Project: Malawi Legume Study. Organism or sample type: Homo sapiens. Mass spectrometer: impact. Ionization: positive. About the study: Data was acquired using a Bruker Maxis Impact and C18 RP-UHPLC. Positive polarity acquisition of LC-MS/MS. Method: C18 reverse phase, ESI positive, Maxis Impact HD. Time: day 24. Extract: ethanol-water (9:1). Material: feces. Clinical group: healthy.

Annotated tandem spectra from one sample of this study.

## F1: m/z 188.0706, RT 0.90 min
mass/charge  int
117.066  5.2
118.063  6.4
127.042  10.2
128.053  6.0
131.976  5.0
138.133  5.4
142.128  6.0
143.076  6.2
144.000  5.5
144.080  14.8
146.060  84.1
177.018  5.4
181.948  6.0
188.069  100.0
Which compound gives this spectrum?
Ion formula C11H10NO2+; adduct and structure open. Confidence 0.99.
Fragment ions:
  m/z 188.069 C11H10NO2+ (precursor)
  m/z 146.060 C9H8NO+ (C2H2O lost)
  m/z 144.080 C10H10N+ (CO2 lost)

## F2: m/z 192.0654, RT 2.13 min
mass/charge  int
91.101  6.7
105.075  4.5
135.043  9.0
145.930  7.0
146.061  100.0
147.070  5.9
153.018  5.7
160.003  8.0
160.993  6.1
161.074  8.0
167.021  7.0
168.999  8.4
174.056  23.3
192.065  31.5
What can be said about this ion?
Likely formula C10H9NO3 ([M+H]+, ion C10H10NO3+). Confidence 0.91.
Fragment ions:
  m/z 192.065 C10H10NO3+ (precursor)
  m/z 174.056 C10H8NO2+ (H2O lost)
  m/z 146.061 C9H8NO+ (CH2O2 lost)
  m/z 135.043 C8H7O2+ (C2H3NO lost)

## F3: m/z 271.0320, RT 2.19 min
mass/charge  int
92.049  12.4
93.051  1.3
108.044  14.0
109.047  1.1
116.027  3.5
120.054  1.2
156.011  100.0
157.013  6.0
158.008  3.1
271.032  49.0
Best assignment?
sulfamethizole, C9H10N4O2S2, [M+H]+, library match (level 2). SMILES c1cc(S(=O)(=O)Nc2nnc(C)s2)ccc1N. Compound class: Benzenoids > Benzene and substituted derivatives.
Fragment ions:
  m/z 271.032 C9H11N4O2S2+ (precursor)
  m/z 158.008 C6H8NS2+
  m/z 156.011 C6H6NO2S+ (piece *S(=O)(=O)c1ccc(N)cc1)
  m/z 116.027 C3H6N3S+
  m/z 108.044 C6H6NO+
  m/z 92.049 C6H6N+ (piece *c1ccc(N)cc1)

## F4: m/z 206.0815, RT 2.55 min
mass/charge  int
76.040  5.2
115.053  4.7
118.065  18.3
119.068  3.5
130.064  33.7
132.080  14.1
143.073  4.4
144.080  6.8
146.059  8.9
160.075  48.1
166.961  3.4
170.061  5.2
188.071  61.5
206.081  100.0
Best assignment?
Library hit: Indolelactic acid; C11H11NO3; [M+H]+; O=C(O)C(O)Cc1c[nH]c2ccccc12. (Organoheterocyclic compounds / Indoles and derivatives).
Fragment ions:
  m/z 206.081 C11H12NO3+ (precursor)
  m/z 188.071 C11H10NO2+ (H2O lost)
  m/z 170.061 C11H8NO+ (2 H2O lost)
  m/z 160.075 C10H10NO+ (CH2O2 lost)
  m/z 146.059 C9H8NO+ (C2H4O2 lost)
  m/z 144.080 C10H10N+ (CH2O3 lost)
  m/z 132.080 C9H10N+ (piece *Cc1c[nH]c2ccccc12)
  m/z 130.064 C9H8N+ indolylmethyl (quinolinium)
  m/z 118.065 C8H8N+ (piece *c1c[nH]c2ccccc12)
  m/z 115.053 C9H7+ (C2H5NO3 lost)

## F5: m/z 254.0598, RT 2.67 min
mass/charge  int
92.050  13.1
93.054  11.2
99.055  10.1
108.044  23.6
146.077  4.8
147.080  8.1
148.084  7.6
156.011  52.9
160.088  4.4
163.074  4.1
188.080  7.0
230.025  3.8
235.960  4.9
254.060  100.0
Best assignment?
Likely formula C10H11N3O3S ([M+H]+, ion C10H12N3O3S+). Class: Benzene and substituted derivatives. Confidence 0.95.
Fragment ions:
  m/z 254.060 C10H12N3O3S+ (precursor)
  m/z 160.088 C9H10N3+ (CH2O3S lost)
  m/z 156.011 C6H6NO2S+ (C4H6N2O lost)
  m/z 108.044 C6H6NO+
  m/z 99.055 C4H7N2O+
  m/z 92.050 C6H6N+

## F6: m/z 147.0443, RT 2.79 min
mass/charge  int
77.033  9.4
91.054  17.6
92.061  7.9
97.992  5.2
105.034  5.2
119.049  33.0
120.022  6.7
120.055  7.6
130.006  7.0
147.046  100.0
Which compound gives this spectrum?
Ion formula C9H7O2+; adduct and structure open. Confidence 1.00.
Fragment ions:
  m/z 147.046 C9H7O2+ (precursor)
  m/z 119.049 C8H7O+ (CO lost)
  m/z 105.034 C7H5O+ (C2H2O lost)
  m/z 91.054 C7H7+ (C2O2 lost)

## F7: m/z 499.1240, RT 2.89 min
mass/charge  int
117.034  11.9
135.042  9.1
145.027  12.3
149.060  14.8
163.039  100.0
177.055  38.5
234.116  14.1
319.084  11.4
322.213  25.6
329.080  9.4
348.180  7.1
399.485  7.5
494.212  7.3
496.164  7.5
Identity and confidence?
Ion formula C25H23O11+; adduct and structure open. Confidence 0.95.
Fragment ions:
  m/z 329.080 C21H13O4+
  m/z 177.055 C10H9O3+
  m/z 163.039 C9H7O3+
  m/z 149.060 C9H9O2+
  m/z 117.034 C8H5O+

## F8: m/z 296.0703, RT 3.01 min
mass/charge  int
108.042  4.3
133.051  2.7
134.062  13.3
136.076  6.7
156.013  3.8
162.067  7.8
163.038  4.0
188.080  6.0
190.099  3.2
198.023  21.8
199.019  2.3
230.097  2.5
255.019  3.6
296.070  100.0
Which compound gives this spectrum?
C12H13N3O4S, seen as [M+H]+; assigned to Acetyl-sulfamethoxazole, CC(=O)Nc1ccc(S(=O)(=O)Nc2cc(C)on2)cc1. Class: Benzene and substituted derivatives. Confidence 1.00.
Candidates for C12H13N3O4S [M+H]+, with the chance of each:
  Acetyl-sulfamethoxazole, CC(=O)Nc1ccc(S(=O)(=O)Nc2cc(C)on2)cc1 (100%)
  none of these (0%)
Fragment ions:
  m/z 296.070 C12H14N3O4S+ (precursor)
  m/z 199.019 C7H7N2O3S+ (C5H7NO lost)
  m/z 198.023 C8H8NO3S+ (piece *S(=O)(=O)c1ccc(NC(C)=O)cc1)
  m/z 190.099 C10H12N3O+
  m/z 163.038 C9H7O3+
  m/z 162.067 C8H8N3O+
  m/z 136.076 C8H10NO+ (piece *c1ccc(NC(C)=O)cc1)
  m/z 133.051 C5H9O4+

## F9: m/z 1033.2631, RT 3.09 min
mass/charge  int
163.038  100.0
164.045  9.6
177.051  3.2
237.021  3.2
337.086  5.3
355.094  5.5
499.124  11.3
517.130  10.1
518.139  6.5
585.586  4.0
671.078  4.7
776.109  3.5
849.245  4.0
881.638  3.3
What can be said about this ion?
Ion formula C50H49O24+; adduct and structure open. Confidence 0.95.
Fragment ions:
  m/z 671.078 C26H23O21+
  m/z 499.124 C25H23O11+
  m/z 355.094 C23H15O4+
  m/z 337.086 C23H13O3+
  m/z 163.038 C9H7O3+

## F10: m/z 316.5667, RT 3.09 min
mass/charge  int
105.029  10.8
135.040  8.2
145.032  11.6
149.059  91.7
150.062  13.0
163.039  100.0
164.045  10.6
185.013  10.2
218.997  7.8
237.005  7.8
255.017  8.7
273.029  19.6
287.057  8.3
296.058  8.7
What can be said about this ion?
Unassigned.

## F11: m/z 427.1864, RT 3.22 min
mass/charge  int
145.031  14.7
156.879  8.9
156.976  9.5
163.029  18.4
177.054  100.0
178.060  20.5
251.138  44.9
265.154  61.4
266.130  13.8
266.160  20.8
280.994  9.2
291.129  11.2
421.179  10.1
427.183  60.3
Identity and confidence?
Likely formula C23H26N2O6 ([M+H]+, ion C23H27N2O6+). Confidence 0.93.
Candidates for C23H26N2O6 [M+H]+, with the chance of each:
  COc1cc(C=CC(=O)NCCCNC(=O)C=Cc2ccc(O)c(OC)c2)ccc1O (13%)
  COc1ccc(C=CC(=O)NCCCNC(=O)C=Cc2ccc(OC)c(O)c2)cc1O (7%)
  COc1cc(C=CC(=O)NCCCCNC(=O)C=Cc2ccc(O)c(O)c2)ccc1O (in silico) (5%)
  COc1ccc(C=CC(=O)NCCCCNC(=O)C=Cc2ccc(O)c(O)c2)cc1O (in silico) (3%)
  none of these (72%)
Fragment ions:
  m/z 427.183 C23H27N2O6+ (precursor)
  m/z 265.154 C14H21N2O3+
  m/z 251.138 C13H19N2O3+
  m/z 177.054 C10H9O3+

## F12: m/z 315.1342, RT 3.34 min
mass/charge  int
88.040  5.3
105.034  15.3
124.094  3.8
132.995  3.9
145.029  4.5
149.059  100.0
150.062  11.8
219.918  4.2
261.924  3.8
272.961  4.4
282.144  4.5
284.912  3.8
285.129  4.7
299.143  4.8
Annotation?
Likely formula C17H18N2O4 ([M+H]+, ion C17H19N2O4+). Confidence 0.92.
Fragment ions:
  m/z 149.059 C9H9O2+
  m/z 145.029 C9H5O2+
  m/z 105.034 C7H5O+
  m/z 88.040 C3H6NO2+

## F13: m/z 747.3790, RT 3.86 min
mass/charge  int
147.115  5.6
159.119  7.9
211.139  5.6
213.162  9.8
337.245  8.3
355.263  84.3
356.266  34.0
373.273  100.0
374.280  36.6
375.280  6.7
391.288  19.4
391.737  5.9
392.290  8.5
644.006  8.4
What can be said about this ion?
Likely formula C36H58O16 ([M+H]+, ion C36H59O16+). Class: Steroids and steroid derivatives. Confidence 0.94.
Candidates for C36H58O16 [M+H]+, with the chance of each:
  CC(CCC(=O)O)C1CCC2C3C(O)CC4CC(OC5OC(C(=O)O)C(OC6OC(CO)C(O)C(O)C6O)C(O)C5O)CCC4(C)C3CC(O)C12C (in silico) (9%)
  CC(CCC(=O)O)C1CCC2C3C(O)CC4CC(OC5OC(C(=O)O)C(O)C(OC6OC(CO)C(O)C(O)C6O)C5O)CCC4(C)C3CC(O)C12C (in silico) (7%)
  none of these (84%)
Fragment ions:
  m/z 373.273 C24H37O3+
  m/z 355.263 C24H35O2+
  m/z 213.162 C16H21+

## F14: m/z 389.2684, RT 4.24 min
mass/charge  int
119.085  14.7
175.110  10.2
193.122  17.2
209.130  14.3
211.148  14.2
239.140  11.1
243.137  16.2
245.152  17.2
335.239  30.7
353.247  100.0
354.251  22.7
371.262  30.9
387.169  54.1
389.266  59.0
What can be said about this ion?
Ion formula C24H37O4+; adduct and structure open. Class: Steroids and steroid derivatives. Confidence 1.00.
Candidates, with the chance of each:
  3,12-Diketocholanic acid, CC(CCC(=O)O)C1CCC2C3CCC4CC(=O)CCC4(C)C3CC(=O)C12C as [M+H]+ (25%)
  7-Ketodeoxycholic acid, CC(CCC(=O)O)C1CCC2C3C(=O)CC4CC(O)CCC4(C)C3CC(O)C12C as [M+H-H2O]+ (4%)
  none of these (71%)
Fragment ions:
  m/z 389.266 C24H37O4+ (precursor)
  m/z 353.247 C24H33O2+ (2 H2O lost)
  m/z 335.239 C24H31O+ (3 H2O lost)
  m/z 245.152 C16H21O2+
  m/z 243.137 C16H19O2+
  m/z 211.148 C16H19+
  m/z 193.122 C12H17O2+
  m/z 119.085 C9H11+

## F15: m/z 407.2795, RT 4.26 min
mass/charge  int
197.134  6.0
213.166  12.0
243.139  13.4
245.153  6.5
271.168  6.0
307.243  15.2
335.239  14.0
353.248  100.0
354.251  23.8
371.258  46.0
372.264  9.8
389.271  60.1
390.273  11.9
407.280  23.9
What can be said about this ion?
[M+H]+ of C24H38O5. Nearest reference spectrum 3-alpha-7-beta-12-keto, CC(CCC(=O)O)C1CCC2C3C(O)CC4CC(O)CCC4(C)C3CC(=O)C12C; the fit is partial, so an isomer is as likely. Ambiguous: 7-Ketodeoxycholic acid (CC(CCC(=O)O)C1CCC2C3C(=O)CC4CC(O)CCC4(C)C3CC(O)C12C) fits too. Compound class: Lipids and lipid-like molecules > Steroids and steroid derivatives.
Fragment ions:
  m/z 407.280 C24H39O5+ (precursor)
  m/z 389.271 C24H37O4+ (H2O lost)
  m/z 371.258 C24H35O3+ (2 H2O lost)
  m/z 353.248 C24H33O2+ (3 H2O lost)
  m/z 335.239 C24H31O+ (H8O4 lost)
  m/z 307.243 C23H31+
  m/z 245.153 C16H21O2+
  m/z 213.166 C16H21+
  m/z 197.134 C15H17+

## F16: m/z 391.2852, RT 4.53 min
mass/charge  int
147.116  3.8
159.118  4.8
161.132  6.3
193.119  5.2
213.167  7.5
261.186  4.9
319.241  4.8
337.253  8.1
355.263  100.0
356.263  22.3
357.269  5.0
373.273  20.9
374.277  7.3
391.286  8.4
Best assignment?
Ion formula C24H39O4+; adduct and structure open. Class: Steroids and steroid derivatives. Confidence 1.00.
Fragment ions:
  m/z 391.286 C24H39O4+ (precursor)
  m/z 373.273 C24H37O3+ (H2O lost)
  m/z 355.263 C24H35O2+ (2 H2O lost)
  m/z 337.253 C24H33O+ (3 H2O lost)
  m/z 319.241 C24H31+ (H8O4 lost)
  m/z 261.186 C17H25O2+
  m/z 161.132 C12H17+
  m/z 159.118 C12H15+

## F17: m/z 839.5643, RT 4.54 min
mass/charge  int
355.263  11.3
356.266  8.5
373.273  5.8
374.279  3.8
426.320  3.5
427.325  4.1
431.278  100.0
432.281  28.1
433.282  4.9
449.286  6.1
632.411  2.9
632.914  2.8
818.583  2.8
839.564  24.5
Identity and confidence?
Ion formula C48H80NaO10+; adduct and structure open. Class: Steroids and steroid derivatives. Confidence 1.00.

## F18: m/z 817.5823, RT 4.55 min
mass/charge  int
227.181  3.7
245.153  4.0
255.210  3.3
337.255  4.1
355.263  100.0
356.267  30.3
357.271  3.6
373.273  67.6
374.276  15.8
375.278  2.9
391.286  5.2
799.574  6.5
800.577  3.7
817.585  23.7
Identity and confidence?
Ion formula C48H81O10+; adduct and structure open. Class: Steroids and steroid derivatives. Confidence 1.00.
Candidates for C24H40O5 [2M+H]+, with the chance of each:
  cholic acid, CC(CCC(=O)O)C1CCC2C3C(O)CC4CC(O)CCC4(C)C3CC(O)C12C (30%)
  none of these (70%)
Fragment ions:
  m/z 817.585 C48H81O10+ (precursor)
  m/z 799.574 C48H79O9+ (H2O lost)
  m/z 391.286 C24H39O4+
  m/z 373.273 C24H37O3+
  m/z 355.263 C24H35O2+
  m/z 337.255 C24H33O+

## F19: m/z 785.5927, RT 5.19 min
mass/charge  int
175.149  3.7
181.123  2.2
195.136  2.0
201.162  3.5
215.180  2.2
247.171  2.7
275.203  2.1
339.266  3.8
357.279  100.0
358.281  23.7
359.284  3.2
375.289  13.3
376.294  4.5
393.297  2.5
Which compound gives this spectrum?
Ion formula C48H81O8+; adduct and structure open. Class: Steroids and steroid derivatives. Confidence 1.00.
Candidates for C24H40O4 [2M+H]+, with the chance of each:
  ChenoDeoxyCholic acid, CC(CCC(=O)O)C1CCC2C3C(O)CC4CC(O)CCC4(C)C3CCC12C (30%)
  Hyodeoxycholic acid, CC(CCC(=O)O)C1CCC2C3CC(O)C4CC(O)CCC4(C)C3CCC12C (6%)
  none of these (64%)
Fragment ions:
  m/z 375.289 C24H39O3+
  m/z 357.279 C24H37O2+

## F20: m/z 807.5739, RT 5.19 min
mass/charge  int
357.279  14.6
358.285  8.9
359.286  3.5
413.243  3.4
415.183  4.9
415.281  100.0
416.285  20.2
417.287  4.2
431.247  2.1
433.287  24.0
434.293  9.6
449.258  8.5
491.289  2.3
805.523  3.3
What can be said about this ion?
Ion formula C48H80NaO8+; adduct and structure open. Class: Steroids and steroid derivatives. Confidence 1.00.

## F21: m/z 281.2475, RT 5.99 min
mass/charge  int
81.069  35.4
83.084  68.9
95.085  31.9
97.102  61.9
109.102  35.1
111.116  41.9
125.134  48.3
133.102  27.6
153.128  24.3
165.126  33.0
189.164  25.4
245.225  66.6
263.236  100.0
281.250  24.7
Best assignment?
Likely formula C18H32O2 ([M+H]+, ion C18H33O2+). Class: Fatty Acyls. Confidence 0.82.
Fragment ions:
  m/z 281.250 C18H33O2+ (precursor)
  m/z 263.236 C18H31O+ (H2O lost)
  m/z 245.225 C18H29+ (2 H2O lost)
  m/z 165.126 C11H17O+
  m/z 153.128 C10H17O+
  m/z 133.102 C10H13+
  m/z 111.116 C8H15+
  m/z 109.102 C8H13+
  m/z 97.102 C7H13+
  m/z 95.085 C7H11+
  m/z 83.084 C6H11+
  m/z 81.069 C6H9+

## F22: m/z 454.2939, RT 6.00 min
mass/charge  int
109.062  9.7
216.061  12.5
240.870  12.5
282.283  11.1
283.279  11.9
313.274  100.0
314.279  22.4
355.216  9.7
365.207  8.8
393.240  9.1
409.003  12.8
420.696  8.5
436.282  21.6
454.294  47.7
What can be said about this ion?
Level 3: LPE 16:0 | C21H44NO7P | [M+H]+.
Fragment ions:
  m/z 454.294 C21H45NO7P+ (precursor)
  m/z 436.282 C21H43NO6P+ (H2O lost)
  m/z 393.240 C19H38O6P+ (C2H7NO lost)
  m/z 365.207 C17H34O6P+ (C4H11NO lost)
  m/z 313.274 C19H37O3+

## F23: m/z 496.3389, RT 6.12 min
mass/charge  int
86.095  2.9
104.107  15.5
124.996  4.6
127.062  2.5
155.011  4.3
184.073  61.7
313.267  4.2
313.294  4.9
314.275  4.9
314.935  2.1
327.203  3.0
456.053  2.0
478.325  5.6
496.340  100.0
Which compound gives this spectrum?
Level 3: LPC 16:0 | C24H50NO7P | [M+H]+. The spectrum gives chain length, not branching or attachment site.
Fragment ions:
  m/z 496.340 C24H51NO7P+ (precursor)
  m/z 184.073 C5H15NO4P+
  m/z 155.011 C3H8O5P+
  m/z 104.107 C5H14NO+
  m/z 86.095 C5H12N+

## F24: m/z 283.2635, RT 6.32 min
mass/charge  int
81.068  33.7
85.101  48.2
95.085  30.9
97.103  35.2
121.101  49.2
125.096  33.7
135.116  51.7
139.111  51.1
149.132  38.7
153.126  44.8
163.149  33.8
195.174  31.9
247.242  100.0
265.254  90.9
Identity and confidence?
Ion formula C18H35O2+; adduct and structure open. Confidence 1.00.
Fragment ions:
  m/z 265.254 C18H33O+ (H2O lost)
  m/z 247.242 C18H31+ (2 H2O lost)
  m/z 195.174 C13H23O+ (C5H12O lost)
  m/z 149.132 C11H17+
  m/z 139.111 C9H15O+
  m/z 135.116 C10H15+
  m/z 125.096 C8H13O+
  m/z 121.101 C9H13+
  m/z 97.103 C7H13+
  m/z 95.085 C7H11+
  m/z 85.101 C6H13+

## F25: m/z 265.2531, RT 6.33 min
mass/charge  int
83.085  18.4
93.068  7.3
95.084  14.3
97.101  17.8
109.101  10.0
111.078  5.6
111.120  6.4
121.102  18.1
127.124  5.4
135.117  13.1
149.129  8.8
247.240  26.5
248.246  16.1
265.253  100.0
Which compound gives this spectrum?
Ion formula C18H33O+; adduct and structure open. Class: Fatty Acyls. Confidence 1.00.
Fragment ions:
  m/z 265.253 C18H33O+ (precursor)
  m/z 247.240 C18H31+ (H2O lost)
  m/z 135.117 C10H15+
  m/z 121.102 C9H13+
  m/z 109.101 C8H13+
  m/z 97.101 C7H13+
  m/z 83.085 C6H11+

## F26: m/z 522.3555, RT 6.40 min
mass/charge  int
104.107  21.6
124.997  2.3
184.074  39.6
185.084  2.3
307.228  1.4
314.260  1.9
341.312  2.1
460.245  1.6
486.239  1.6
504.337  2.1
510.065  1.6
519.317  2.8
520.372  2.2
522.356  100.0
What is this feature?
Level 3: LPC 18:1 | C26H52NO7P | [M+H]+.
Fragment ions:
  m/z 522.356 C26H53NO7P+ (precursor)
  m/z 184.074 C5H15NO4P+
  m/z 104.107 C5H14NO+

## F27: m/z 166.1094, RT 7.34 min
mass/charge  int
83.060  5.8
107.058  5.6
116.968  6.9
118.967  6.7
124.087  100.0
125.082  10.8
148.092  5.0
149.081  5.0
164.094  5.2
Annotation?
Likely formula C7H11N5 ([M+H]+, ion C7H12N5+). Class: Diazines. Confidence 0.94.
Candidates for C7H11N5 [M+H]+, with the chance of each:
  2-(4,6-dimethylpyrimidin-2-yl)guanidine, Cc1cc(C)nc(N=C(N)N)n1 (21%)
  2-(2,6-dimethylpyrimidin-4-yl)guanidine, Cc1cc(N=C(N)N)nc(C)n1 (8%)
  none of these (71%)
Fragment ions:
  m/z 149.081 C7H9N4+ (NH3 lost)
  m/z 125.082 C5H9N4+ (C2H3N lost)
  m/z 124.087 C6H10N3+ (CH2N2 lost)
  m/z 83.060 C4H7N2+ (C3H5N3 lost)

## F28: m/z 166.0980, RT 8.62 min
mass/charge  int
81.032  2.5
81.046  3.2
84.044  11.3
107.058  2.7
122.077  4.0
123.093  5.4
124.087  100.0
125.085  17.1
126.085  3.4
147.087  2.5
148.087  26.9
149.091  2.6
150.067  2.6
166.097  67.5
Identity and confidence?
Likely formula C8H11N3O ([M+H]+, ion C8H12N3O+). Class: Organonitrogen compounds. Confidence 0.92.
Candidates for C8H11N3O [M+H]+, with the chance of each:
  N-(4,6-dimethylpyrimidin-2-yl)acetamide, CC(=O)Nc1nc(C)cc(C)n1 (5%)
  N-(2,5-dimethylpyrimidin-4-yl)acetamide, CC(=O)Nc1nc(C)ncc1C (in silico) (5%)
  none of these (90%)
Fragment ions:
  m/z 166.097 C8H12N3O+ (precursor)
  m/z 148.087 C8H10N3+ (H2O lost)
  m/z 124.087 C6H10N3+ (C2H2O lost)
  m/z 84.044 C4H6NO+ (C4H6N2 lost)

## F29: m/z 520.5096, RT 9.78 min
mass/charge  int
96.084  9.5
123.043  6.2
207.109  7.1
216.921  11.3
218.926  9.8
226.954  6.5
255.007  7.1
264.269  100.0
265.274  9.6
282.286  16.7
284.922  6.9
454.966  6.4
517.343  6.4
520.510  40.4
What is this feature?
Ion formula C34H66NO2+; adduct and structure open. Class: Sphingolipids. Confidence 0.99.
Fragment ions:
  m/z 520.510 C34H66NO2+ (precursor)
  m/z 264.269 C18H34N+
